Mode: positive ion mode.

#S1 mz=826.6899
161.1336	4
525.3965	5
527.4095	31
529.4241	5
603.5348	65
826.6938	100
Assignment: Composition C50H93NNaO6+; not identified further. This ion alone may not settle the call. Elutes at 573 s.

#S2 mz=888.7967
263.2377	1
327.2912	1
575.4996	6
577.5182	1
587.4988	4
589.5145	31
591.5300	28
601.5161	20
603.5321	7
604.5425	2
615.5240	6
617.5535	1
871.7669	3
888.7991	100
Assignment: Composition C56H106NO6+; not identified further. Elutes at 645 s.

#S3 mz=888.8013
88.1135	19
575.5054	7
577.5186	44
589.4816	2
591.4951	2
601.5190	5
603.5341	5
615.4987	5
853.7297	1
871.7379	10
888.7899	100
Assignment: Composition C56H106NO6+; not identified further. Elutes at 586 s.

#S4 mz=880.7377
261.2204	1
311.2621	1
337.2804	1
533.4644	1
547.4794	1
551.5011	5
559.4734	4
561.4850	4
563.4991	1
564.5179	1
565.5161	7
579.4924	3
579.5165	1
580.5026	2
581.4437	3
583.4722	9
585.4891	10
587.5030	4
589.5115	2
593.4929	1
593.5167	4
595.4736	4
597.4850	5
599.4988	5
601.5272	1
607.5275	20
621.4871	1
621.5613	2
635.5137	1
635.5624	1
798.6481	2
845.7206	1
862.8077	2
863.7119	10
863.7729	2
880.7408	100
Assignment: triacylglycerol; TG 53:7; C56H94O6; [M+NH4]+. Elutes at 578 s.

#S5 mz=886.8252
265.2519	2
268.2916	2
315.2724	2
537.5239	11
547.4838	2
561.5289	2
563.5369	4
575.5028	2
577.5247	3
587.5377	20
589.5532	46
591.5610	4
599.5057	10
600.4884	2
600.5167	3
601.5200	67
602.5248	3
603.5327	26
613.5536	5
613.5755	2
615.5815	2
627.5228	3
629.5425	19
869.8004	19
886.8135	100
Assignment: Composition C57H108NO5+; not identified further. Elutes at 655 s.

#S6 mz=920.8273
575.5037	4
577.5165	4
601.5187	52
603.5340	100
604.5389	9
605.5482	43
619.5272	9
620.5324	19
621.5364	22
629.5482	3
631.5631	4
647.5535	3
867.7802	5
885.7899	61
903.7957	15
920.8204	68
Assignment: Composition C57H110NO7+; not identified further. Elutes at 574 s.

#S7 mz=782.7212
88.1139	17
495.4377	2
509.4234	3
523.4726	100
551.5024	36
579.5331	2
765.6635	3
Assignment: Composition C48H96NO6+; not identified further. Elutes at 560 s.

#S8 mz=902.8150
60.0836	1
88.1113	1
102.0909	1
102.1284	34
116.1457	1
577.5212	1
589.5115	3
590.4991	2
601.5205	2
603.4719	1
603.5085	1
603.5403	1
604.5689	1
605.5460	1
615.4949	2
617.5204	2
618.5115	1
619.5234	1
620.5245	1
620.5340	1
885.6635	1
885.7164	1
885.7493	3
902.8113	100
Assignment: Composition C57H108NO6+; not identified further. Elutes at 586 s.

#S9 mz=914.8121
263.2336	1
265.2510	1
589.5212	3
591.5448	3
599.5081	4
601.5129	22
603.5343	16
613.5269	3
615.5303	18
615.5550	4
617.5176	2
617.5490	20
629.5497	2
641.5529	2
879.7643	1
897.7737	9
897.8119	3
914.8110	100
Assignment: Composition C58H108NO6+; not identified further. Elutes at 645 s.

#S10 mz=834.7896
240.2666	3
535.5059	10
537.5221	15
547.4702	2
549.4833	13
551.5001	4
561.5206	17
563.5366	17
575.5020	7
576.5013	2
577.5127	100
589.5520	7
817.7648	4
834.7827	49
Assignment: Composition C53H104NO5+; not identified further. Likely class: Glycerolipids. Elutes at 655 s.

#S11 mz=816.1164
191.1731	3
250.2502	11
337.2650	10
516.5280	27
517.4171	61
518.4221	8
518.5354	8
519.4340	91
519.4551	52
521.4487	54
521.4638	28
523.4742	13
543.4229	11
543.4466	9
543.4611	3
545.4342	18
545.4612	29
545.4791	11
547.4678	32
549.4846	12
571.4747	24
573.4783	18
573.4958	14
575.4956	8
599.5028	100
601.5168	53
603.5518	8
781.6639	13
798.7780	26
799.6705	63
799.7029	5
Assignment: Not annotated. Elutes at 585 s.

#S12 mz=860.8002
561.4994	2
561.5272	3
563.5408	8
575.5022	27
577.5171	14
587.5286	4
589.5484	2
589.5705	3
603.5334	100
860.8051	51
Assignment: Likely formula C55H102O5 ([M+NH4]+, ion C55H106NO5+). Elutes at 655 s.

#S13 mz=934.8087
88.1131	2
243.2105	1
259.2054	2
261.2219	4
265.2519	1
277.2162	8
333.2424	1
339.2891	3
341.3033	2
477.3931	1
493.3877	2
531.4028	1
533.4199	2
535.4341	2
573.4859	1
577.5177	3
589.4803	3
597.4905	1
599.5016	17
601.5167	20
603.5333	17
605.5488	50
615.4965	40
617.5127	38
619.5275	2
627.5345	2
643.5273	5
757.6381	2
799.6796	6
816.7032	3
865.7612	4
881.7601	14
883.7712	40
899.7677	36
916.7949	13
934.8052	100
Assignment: Composition C57H108NO8+; not identified further. Elutes at 559 s.

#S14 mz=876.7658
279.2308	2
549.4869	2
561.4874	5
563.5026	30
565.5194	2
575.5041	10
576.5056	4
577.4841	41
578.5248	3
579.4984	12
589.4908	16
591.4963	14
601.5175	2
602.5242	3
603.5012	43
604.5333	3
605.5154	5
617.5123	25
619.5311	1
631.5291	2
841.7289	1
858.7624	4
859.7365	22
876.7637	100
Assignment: Composition C54H102NO7+; not identified further. Elutes at 558 s.

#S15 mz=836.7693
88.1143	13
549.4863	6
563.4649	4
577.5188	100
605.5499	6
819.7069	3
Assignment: Likely formula C52H98O6 ([M+NH4]+, ion C52H102NO6+). Elutes at 581 s.

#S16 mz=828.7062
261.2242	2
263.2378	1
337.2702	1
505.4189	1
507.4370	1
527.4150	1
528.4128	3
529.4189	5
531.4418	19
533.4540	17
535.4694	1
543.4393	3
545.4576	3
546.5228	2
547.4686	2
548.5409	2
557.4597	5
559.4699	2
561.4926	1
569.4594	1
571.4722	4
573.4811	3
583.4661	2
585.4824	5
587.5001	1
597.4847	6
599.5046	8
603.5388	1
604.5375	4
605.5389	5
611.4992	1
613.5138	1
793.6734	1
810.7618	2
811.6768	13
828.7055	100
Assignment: Composition C52H94NO6+; not identified further. Elutes at 568 s.

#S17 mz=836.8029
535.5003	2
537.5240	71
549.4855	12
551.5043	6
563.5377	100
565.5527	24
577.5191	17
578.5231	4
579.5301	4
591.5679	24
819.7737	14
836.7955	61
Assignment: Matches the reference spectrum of TG O-50:1: C53H102O5, ion [M+NH4]+. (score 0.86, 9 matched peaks). Elutes at 660 s.

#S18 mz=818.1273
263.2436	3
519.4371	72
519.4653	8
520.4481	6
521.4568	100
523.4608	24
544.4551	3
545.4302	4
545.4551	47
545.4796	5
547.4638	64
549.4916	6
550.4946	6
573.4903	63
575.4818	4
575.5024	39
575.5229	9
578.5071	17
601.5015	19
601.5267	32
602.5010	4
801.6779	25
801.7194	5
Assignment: Unknown. Elutes at 597 s.

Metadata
Sample origin: Homo sapiens
Treatment: vehicle control (untreated)
Method: positive ion mode
Material: white adipose tissue
Title: Metabolomics Workbench ST000675 - GNPS - Effects of rosiglitazone treatment on lipid composition
